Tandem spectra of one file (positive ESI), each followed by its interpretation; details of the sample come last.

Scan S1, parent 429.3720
• 429.374 : 999 (precursor)
• 411.362 : 350 (C29H47O+ (loss of H2O))
• 165.091 : 202 (C10H13O2+)
• 412.367 : 93
• 271.205 : 54 (C19H27O+)
• 357.315 : 51 (C25H41O+ (loss of C4H8O))
• 217.160 : 46 (C15H21O+)
• 175.114 : 45
• 109.102 : 44 (C8H13+)
• 257.188 : 40 (C18H25O+)
• 393.353 : 40 (C29H45+ (loss of 2 H2O))
• 383.368 : 36 (C28H47+ (loss of CH2O2))
• 125.134 : 35
• 203.142 : 33 (C14H19O+)
• 95.083 : 31
• 185.132 : 30 (C14H17+)
• 163.152 : 29
• 97.104 : 25
• 137.134 : 24
• 229.155 : 24
• 353.323 : 23 (C26H41+ (loss of C3H8O2))
• 149.132 : 23 (C11H17+)
• 123.121 : 22
• 394.366 : 21
• 85.100 : 21
• 231.171 : 21
• 313.256 : 20
• 133.100 : 18
Identity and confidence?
The ion is C29H49O2+. Estimated probability 0.99. RT 15.4 min.

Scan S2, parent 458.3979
• 441.375 : 999 (C30H49O2+ (loss of NH3))
• 442.376 : 228
• 205.195 : 151 (C15H25+)
• 423.360 : 134 (C30H47O+ (loss of H2O + NH3))
• 109.100 : 90 (C8H13+)
• 191.180 : 72 (C14H23+)
• 441.432 : 56
• 237.186 : 56 (C15H25O2+)
• 203.182 : 55
• 217.201 : 49
• 405.350 : 47 (C30H45+ (loss of 2 H2O + NH3))
• 231.212 : 45 (C17H27+)
• 149.133 : 42 (C11H17+)
• 167.106 : 41 (C10H15O2+)
Annotation?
The ion is C30H52NO2+. Estimated probability 0.99. RT 15.8 min.

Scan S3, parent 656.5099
• 313.275 : 999 (C19H37O3+)
• 181.123 : 869 (C11H17O2+)
• 229.144 : 209 (C12H21O4+)
• 109.101 : 153 (C8H13+)
• 467.375 : 132 (C28H51O5+)
• 267.161 : 130
• 291.197 : 102
• 314.280 : 102
• 163.111 : 100 (C11H15O+)
• 349.237 : 97 (C21H33O4+)
• 133.100 : 92 (C10H13+)
• 131.085 : 90 (C10H11+)
• 95.085 : 88 (C7H11+)
• 81.070 : 86 (C6H9+)
• 137.097 : 86 (C9H13O+)
• 275.201 : 86 (C18H27O2+)
• 155.107 : 85 (C9H15O2+)
• 119.086 : 82 (C9H11+)
• 273.187 : 79 (C18H25O2+)
• 587.471 : 77
• 365.231 : 75
• 107.085 : 73 (C8H11+)
• 505.388 : 69
• 147.117 : 67 (C11H15+)
• 239.130 : 67
• 135.117 : 66 (C10H15+)
• 255.160 : 65 (C14H23O4+)
• 105.071 : 64 (C8H9+)
Annotation?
C37H70NO8+; most likely C37H66O8 as [M+NH4]+. No structure assigned. Estimated probability 0.92. RT 15.5 min.

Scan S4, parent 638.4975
• 311.259 : 999 (C19H35O3+)
• 333.245 : 659 (C24H31N+•)
• 587.471 : 469
• 505.389 : 394 (C31H53O5+)
• 259.207 : 374 (C18H27O+)
• 465.362 : 319
• 349.240 : 276
• 275.200 : 234 (C18H27O2+)
• 569.464 : 150
• 97.103 : 145
• 312.262 : 137
• 133.102 : 124 (C10H13+)
• 121.102 : 104 (C9H13+)
• 135.118 : 102 (C10H15+)
• 119.085 : 102 (C9H11+)
• 109.104 : 100
• 147.117 : 100 (C11H15+)
• 241.195 : 92 (C18H25+)
• 149.133 : 92 (C11H17+)
• 159.118 : 91 (C12H15+)
• 545.419 : 91 (C34H57O5+ (loss of C3H11NO2))
• 588.471 : 83
• 291.197 : 82 (C18H27O3+)
• 334.255 : 75 (C24H32N+)
• 93.071 : 74 (C7H9+)
• 199.147 : 64 (C15H19+)
• 585.464 : 60
• 107.086 : 57 (C8H11+)
What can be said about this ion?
The ion is C37H68NO7+. Estimated probability 0.91. RT 15.8 min.

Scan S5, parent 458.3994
• 441.374 : 999 (C30H49O2+ (loss of NH3))
• 442.379 : 238
• 109.101 : 171 (C8H13+)
• 231.210 : 166 (C17H27+)
• 191.181 : 165 (C14H23+)
• 203.179 : 150 (C15H23+)
• 217.196 : 140 (C16H25+)
• 299.275 : 125 (C22H35+)
• 205.194 : 122 (C15H25+)
• 143.107 : 104 (C8H15O2+)
• 237.185 : 89 (C15H25O2+)
• 423.363 : 87 (C30H47O+ (loss of H2O + NH3))
• 189.165 : 70 (C14H21+)
• 121.099 : 69
• 167.106 : 67 (C10H15O2+)
• 211.168 : 63 (C13H23O2+)
• 123.118 : 63
• 175.149 : 55 (C13H19+)
• 223.169 : 54 (C14H23O2+)
• 95.086 : 49 (C7H11+)
• 458.398 : 49 (precursor)
• 193.158 : 48 (C13H21O+)
• 181.122 : 47 (C11H17O2+)
• 313.291 : 45 (C23H37+)
• 219.209 : 44
What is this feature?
The ion is C30H52NO2+. Estimated probability 0.99. RT 15.5 min.

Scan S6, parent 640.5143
• 313.274 : 999 (C19H37O3+)
• 507.408 : 506
• 275.201 : 383 (C18H27O2+)
• 349.239 : 250 (C21H33O4+)
• 587.469 : 236 (C37H63O5+ (loss of 2 H2O + NH3))
• 467.376 : 235 (C28H51O5+)
• 547.435 : 227 (C34H59O5+ (loss of C3H11NO2))
• 229.143 : 148 (C12H21O4+)
• 269.174 : 120 (C15H25O4+)
• 257.191 : 116 (C18H25O+)
• 121.102 : 99 (C9H13+)
• 314.277 : 94
• 605.478 : 92 (C37H65O6+ (loss of H2O + NH3))
• 508.410 : 85
• 227.129 : 81 (C12H19O4+)
• 283.191 : 68 (C16H27O4+)
• 588.469 : 68
• 217.160 : 66 (C15H21O+)
• 505.389 : 62
• 367.248 : 62 (C21H35O5+)
• 95.086 : 61 (C7H11+)
• 109.102 : 60 (C8H13+)
• 291.195 : 59 (C18H27O3+)
• 311.258 : 58 (C19H35O3+)
• 239.236 : 58 (C16H31O+)
• 548.439 : 58
• 521.417 : 56 (C32H57O5+)
• 93.069 : 54 (C7H9+)
What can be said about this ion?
The ion is C37H70NO7+. Estimated probability 0.97. RT 15.5 min.

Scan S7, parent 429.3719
• 429.375 : 999 (precursor)
• 411.364 : 297 (C29H47O+ (loss of H2O))
• 412.371 : 63
• 271.207 : 53 (C19H27O+)
• 165.093 : 53
• 393.354 : 49 (C29H45+ (loss of 2 H2O))
• 123.119 : 46
• 257.191 : 42 (C18H25O+)
• 111.117 : 39 (C8H15+)
• 413.339 : 38 (C28H45O2+ (loss of CH4))
• 175.113 : 36 (C12H15O+)
• 393.349 : 36 (C29H45+ (loss of 2 H2O))
• 229.158 : 35 (C16H21O+)
• 357.324 : 33
• 231.171 : 32
• 189.126 : 29 (C13H17O+)
• 166.094 : 29
• 125.131 : 28
• 217.157 : 28
• 215.146 : 27
• 149.096 : 27 (C10H13O+)
• 145.102 : 24 (C11H13+)
• 313.183 : 24
• 213.165 : 23 (C16H21+)
• 95.085 : 23 (C7H11+)
• 133.103 : 22
• 215.140 : 22
• 109.100 : 22 (C8H13+)
Which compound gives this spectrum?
The ion is C29H49O2+. Estimated probability 0.99. RT 15.5 min.

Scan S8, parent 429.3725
• 429.374 : 999 (precursor)
• 411.364 : 373 (C29H47O+ (loss of H2O))
• 412.366 : 78
• 217.159 : 59 (C15H21O+)
• 357.316 : 55 (C25H41O+ (loss of C4H8O))
• 257.190 : 48 (C18H25O+)
• 271.208 : 46
• 165.092 : 44 (C10H13O2+)
• 393.354 : 44 (C29H45+ (loss of 2 H2O))
• 175.111 : 43 (C12H15O+)
• 203.143 : 41 (C14H19O+)
• 229.159 : 28 (C16H21O+)
• 95.086 : 28 (C7H11+)
• 111.117 : 26 (C8H15+)
• 215.144 : 26 (C15H19O+)
• 299.234 : 23
• 109.102 : 23 (C8H13+)
• 97.100 : 21 (C7H13+)
• 149.132 : 21 (C11H17+)
• 189.128 : 20 (C13H17O+)
• 125.132 : 19 (C9H17+)
• 313.253 : 19 (C22H33O+)
• 383.368 : 19 (C28H47+ (loss of CH2O2))
• 145.102 : 19 (C11H13+)
• 123.118 : 18
• 149.096 : 18 (C10H13O+)
• 177.128 : 18 (C12H17O+)
• 353.318 : 17 (C26H41+ (loss of C3H8O2))
What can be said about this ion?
The ion is C29H49O2+. Estimated probability 1.00. RT 15.5 min.

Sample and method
Organism: Euphorbia cyparissias
Instrument: Maxis II q-TOF
Preparation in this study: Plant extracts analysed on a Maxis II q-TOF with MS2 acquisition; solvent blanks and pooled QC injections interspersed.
Study: Various plant parts
Repository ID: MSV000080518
